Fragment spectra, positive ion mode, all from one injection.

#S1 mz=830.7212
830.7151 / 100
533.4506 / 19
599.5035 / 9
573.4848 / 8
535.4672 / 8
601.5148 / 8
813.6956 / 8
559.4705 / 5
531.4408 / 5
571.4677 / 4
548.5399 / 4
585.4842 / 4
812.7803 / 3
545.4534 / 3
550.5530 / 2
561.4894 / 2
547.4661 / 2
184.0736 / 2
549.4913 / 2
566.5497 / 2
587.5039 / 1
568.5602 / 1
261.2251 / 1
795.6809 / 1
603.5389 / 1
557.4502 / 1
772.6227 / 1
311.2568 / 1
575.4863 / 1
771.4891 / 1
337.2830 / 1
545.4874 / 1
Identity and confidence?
Formula only (level 4): ion C52H96NO6+; adduct uncertain. Observed at 593 s.
Annotated peaks: 830.7151 C52H96NO6+ precursor | 813.6956 C52H93O6+ | 603.5389 C39H71O4+ | 599.5035 C39H67O4+ | 587.5039 C38H67O4+ | 573.4848 C37H65O4+ | 566.5497 C36H72NO3+ | 561.4894 C36H65O4+ | 559.4705 C36H63O4+ | 550.5530 C36H72NO2+ | 549.4913 C35H65O4+ | 548.5399 C36H70NO2+ | 545.4534 C35H61O4+ | 531.4408 C34H59O4+

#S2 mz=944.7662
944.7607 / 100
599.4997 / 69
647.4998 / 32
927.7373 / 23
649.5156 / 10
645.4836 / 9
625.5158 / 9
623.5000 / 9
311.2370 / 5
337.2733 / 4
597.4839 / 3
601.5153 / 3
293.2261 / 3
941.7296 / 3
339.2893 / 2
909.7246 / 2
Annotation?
The ion is best explained as C61H102NO6+. Observed at 599 s.
Annotated peaks: 944.7607 C61H102NO6+ precursor | 649.5156 C43H69O4+ | 647.4998 C43H67O4+ | 625.5158 C41H69O4+ | 623.5000 C41H67O4+ | 337.2733 C21H37O3+ | 311.2370 C22H31O+

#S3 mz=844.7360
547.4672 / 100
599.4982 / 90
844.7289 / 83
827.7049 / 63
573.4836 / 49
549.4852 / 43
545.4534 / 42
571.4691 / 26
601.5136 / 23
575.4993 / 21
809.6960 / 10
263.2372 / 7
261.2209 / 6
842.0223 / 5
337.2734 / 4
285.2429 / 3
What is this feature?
Formula only (level 4): ion C53H98NO6+; adduct uncertain. Observed at 600 s.
Annotated peaks: 571.4691 C37H63O4+ | 549.4852 C35H65O4+ | 545.4534 C35H61O4+ | 263.2372 C18H31O+ | 261.2209 C18H29O+

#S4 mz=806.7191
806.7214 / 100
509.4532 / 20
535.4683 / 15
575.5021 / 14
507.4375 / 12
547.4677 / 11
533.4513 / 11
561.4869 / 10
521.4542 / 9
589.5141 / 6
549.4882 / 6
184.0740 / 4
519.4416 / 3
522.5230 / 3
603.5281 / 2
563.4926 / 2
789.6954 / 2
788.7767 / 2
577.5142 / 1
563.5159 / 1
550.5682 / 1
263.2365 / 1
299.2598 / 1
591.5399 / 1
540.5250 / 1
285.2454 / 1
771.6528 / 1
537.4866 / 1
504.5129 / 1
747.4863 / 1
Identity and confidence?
triacylglycerol; TG 47:2; C50H92O6; [M+NH4]+. Observed at 603 s.
Annotated peaks: 806.7214 C50H96NO6+ precursor | 789.6954 C50H93O6+ | 575.5021 C37H67O4+ | 561.4869 C36H65O4+ | 549.4882 C35H65O4+ | 522.5230 C34H68NO2+ | 521.4542 C33H61O4+ | 519.4416 C33H59O4+ | 299.2598 C18H35O3+ | 263.2365 C18H31O+

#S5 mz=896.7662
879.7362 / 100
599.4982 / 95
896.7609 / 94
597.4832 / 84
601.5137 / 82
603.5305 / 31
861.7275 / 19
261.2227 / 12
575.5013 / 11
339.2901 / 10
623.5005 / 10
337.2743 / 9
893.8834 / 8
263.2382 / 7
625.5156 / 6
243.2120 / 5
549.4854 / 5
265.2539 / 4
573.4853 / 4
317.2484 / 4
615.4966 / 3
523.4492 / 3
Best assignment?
Level 4: C57H102NO6+. Observed at 608 s.
Annotated peaks: 896.7609 C57H102NO6+ precursor | 625.5156 C41H69O4+ | 623.5005 C41H67O4+ | 575.5013 C37H67O4+ | 573.4853 C37H65O4+ | 549.4854 C35H65O4+ | 339.2901 C21H39O3+ | 337.2743 C21H37O3+ | 317.2484 C21H33O2+ | 265.2539 C18H33O+ | 263.2382 C18H31O+ | 261.2227 C18H29O+ | 243.2120 C18H27+

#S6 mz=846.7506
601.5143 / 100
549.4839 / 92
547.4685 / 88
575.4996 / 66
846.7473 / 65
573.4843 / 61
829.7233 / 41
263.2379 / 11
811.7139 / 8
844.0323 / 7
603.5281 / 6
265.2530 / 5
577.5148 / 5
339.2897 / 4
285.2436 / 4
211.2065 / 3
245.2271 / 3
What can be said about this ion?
Level 3: TG 50:3 | C53H96O6 | [M+NH4]+. Observed at 611 s.
Annotated peaks: 846.7473 C53H100NO6+ precursor | 829.7233 C53H97O6+ | 811.7139 C53H95O5+ | 265.2530 C18H33O+ | 263.2379 C18H31O+

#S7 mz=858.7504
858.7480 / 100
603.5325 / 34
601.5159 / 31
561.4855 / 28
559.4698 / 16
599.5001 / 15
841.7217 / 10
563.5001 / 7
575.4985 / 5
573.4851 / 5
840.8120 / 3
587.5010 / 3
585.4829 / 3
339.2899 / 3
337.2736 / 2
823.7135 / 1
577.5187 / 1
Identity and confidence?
Formula only (level 4): ion C54H100NO6+; adduct uncertain. Observed at 611 s.
Annotated peaks: 858.7480 C54H100NO6+ precursor | 823.7135 C54H95O5+ | 603.5325 C39H71O4+ | 601.5159 C39H69O4+ | 599.5001 C39H67O4+ | 587.5010 C38H67O4+ | 573.4851 C37H65O4+ | 563.5001 C36H67O4+ | 561.4855 C36H65O4+ | 559.4698 C36H63O4+ | 339.2899 C21H39O3+ | 337.2736 C21H37O3+

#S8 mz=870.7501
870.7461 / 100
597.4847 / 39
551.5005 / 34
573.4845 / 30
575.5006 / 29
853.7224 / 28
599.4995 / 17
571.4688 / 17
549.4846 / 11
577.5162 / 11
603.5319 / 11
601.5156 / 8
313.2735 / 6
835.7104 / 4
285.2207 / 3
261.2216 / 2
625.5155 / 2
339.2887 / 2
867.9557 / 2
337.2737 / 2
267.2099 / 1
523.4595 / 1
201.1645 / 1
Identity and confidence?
Level 4: C55H100NO6+. Observed at 612 s.
Annotated peaks: 870.7461 C55H100NO6+ precursor | 625.5155 C41H69O4+ | 603.5319 C39H71O4+ | 601.5156 C39H69O4+ | 597.4847 C39H65O4+ | 577.5162 C37H69O4+ | 575.5006 C37H67O4+ | 573.4845 C37H65O4+ | 571.4688 C37H63O4+ | 551.5005 C35H67O4+ | 549.4846 C35H65O4+ | 339.2887 C21H39O3+ | 313.2735 C19H37O3+ | 285.2207 C20H29O+ | 261.2216 C18H29O+

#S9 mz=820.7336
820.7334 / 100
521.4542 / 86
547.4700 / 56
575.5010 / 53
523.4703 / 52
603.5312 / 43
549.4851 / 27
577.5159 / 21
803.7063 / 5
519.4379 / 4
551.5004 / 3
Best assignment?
Lipid: TG 48:2 (C51H94O6, [M+NH4]+). Observed at 613 s.
Annotated peaks: 820.7334 C51H98NO6+ precursor | 603.5312 C39H71O4+ | 577.5159 C37H69O4+ | 575.5010 C37H67O4+ | 549.4851 C35H65O4+ | 547.4700 C35H63O4+ | 523.4703 C33H63O4+ | 521.4542 C33H61O4+ | 519.4379 C33H59O4+

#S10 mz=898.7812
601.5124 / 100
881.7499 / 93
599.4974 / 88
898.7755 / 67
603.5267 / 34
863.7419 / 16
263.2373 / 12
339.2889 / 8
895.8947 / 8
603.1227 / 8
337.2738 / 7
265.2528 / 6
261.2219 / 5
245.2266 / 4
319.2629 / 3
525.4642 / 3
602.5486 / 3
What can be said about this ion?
Precursor ion composition C57H104NO6+; no structure assigned. Observed at 616 s.
Annotated peaks: 603.5267 C38H69NO4+• | 339.2889 C21H39O3+ | 337.2738 C21H37O3+ | 265.2528 C18H33O+ | 263.2373 C18H31O+ | 261.2219 C18H29O+ | 245.2266 C18H29+

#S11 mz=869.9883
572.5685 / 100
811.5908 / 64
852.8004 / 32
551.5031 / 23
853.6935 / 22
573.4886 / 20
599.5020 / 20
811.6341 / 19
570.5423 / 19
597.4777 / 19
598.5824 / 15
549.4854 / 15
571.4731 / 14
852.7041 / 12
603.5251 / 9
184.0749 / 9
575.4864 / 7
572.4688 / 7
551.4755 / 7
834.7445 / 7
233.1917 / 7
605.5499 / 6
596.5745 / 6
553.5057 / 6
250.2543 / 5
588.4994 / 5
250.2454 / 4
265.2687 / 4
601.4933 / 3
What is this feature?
Not annotated. Observed at 618 s.

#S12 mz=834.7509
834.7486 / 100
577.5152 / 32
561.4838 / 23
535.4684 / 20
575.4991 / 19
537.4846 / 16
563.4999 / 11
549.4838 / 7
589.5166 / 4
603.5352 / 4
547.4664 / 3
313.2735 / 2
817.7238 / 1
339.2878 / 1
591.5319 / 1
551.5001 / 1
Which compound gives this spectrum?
[M+NH4]+ of TG 49:2, C52H96O6 (rule-based lipid annotation). Observed at 621 s.
Annotated peaks: 834.7486 C52H100NO6+ precursor | 817.7238 C52H97O6+ | 603.5352 C39H71O4+ | 589.5166 C38H69O4+ | 537.4846 C34H65O4+ | 339.2878 C21H39O3+ | 313.2735 C19H37O3+

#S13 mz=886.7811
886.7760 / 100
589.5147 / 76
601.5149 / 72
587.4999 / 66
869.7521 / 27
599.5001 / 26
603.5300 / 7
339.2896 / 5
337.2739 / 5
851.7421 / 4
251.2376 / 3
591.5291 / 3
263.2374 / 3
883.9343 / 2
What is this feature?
The ion is best explained as C56H104NO6+. Observed at 621 s.
Annotated peaks: 599.5001 C39H67O4+ | 587.4999 C38H67O4+ | 339.2896 C21H39O3+ | 337.2739 C21H37O3+ | 251.2376 C17H31O+

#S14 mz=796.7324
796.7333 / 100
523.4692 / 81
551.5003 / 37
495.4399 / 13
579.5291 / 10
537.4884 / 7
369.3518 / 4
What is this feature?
Lipid: TG 46:0 (C49H94O6, [M+NH4]+). Observed at 623 s.
Annotated peaks: 796.7333 C49H98NO6+ precursor | 551.5003 C35H67O4+ | 537.4884 C34H65O4+ | 523.4692 C33H63O4+ | 495.4399 C31H59O4+ | 369.3518 C27H45+

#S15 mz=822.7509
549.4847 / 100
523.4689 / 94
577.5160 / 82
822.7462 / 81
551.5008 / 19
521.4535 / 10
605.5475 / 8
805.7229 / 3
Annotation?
Lipid: TG 48:1 (C51H96O6, [M+NH4]+). Only the total of carbons and double bonds is known. Observed at 623 s.
Annotated peaks: 822.7462 C51H100NO6+ precursor | 605.5475 C39H73O4+ | 577.5160 C37H69O4+ | 551.5008 C35H67O4+ | 549.4847 C35H65O4+ | 521.4535 C33H61O4+

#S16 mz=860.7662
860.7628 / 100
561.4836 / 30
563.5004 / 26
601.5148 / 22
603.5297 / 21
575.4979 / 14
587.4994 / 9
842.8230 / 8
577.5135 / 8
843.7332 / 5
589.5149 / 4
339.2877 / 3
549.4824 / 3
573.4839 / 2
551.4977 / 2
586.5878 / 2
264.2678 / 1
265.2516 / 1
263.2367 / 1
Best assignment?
Lipid: TG 51:3 (C54H98O6, [M+NH4]+). Observed at 624 s.
Annotated peaks: 860.7628 C54H102NO6+ precursor | 563.5004 C36H67O4+ | 339.2877 C21H39O3+ | 264.2678 C18H34N+

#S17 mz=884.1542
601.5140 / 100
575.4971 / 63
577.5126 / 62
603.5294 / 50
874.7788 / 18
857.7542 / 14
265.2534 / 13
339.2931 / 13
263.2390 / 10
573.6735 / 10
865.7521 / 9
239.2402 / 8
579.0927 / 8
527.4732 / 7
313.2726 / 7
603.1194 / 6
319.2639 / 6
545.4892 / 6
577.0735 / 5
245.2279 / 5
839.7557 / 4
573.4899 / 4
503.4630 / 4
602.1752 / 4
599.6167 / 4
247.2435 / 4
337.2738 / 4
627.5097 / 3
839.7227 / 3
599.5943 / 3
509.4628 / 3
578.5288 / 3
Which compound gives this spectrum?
Unassigned. Observed at 626 s.

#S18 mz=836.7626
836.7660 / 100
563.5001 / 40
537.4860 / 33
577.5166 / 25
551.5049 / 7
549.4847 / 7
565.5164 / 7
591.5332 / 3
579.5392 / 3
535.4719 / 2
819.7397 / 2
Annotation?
Level 3: TG 49:1 | C52H98O6 | [M+NH4]+. Observed at 634 s.
Annotated peaks: 836.7660 C52H102NO6+ precursor | 591.5332 C38H71O4+ | 579.5392 C37H71O4+ | 577.5166 C37H69O4+ | 565.5164 C36H69O4+ | 551.5049 C35H67O4+ | 549.4847 C35H65O4+ | 537.4860 C34H65O4+ | 535.4719 C34H63O4+

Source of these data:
Source: Homo sapiens
Study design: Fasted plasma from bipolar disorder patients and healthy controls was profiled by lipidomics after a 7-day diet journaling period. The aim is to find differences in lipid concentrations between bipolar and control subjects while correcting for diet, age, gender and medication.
Run details: method: positive mode QTOF; material: fasted plasma; clinical group: healthy control
Data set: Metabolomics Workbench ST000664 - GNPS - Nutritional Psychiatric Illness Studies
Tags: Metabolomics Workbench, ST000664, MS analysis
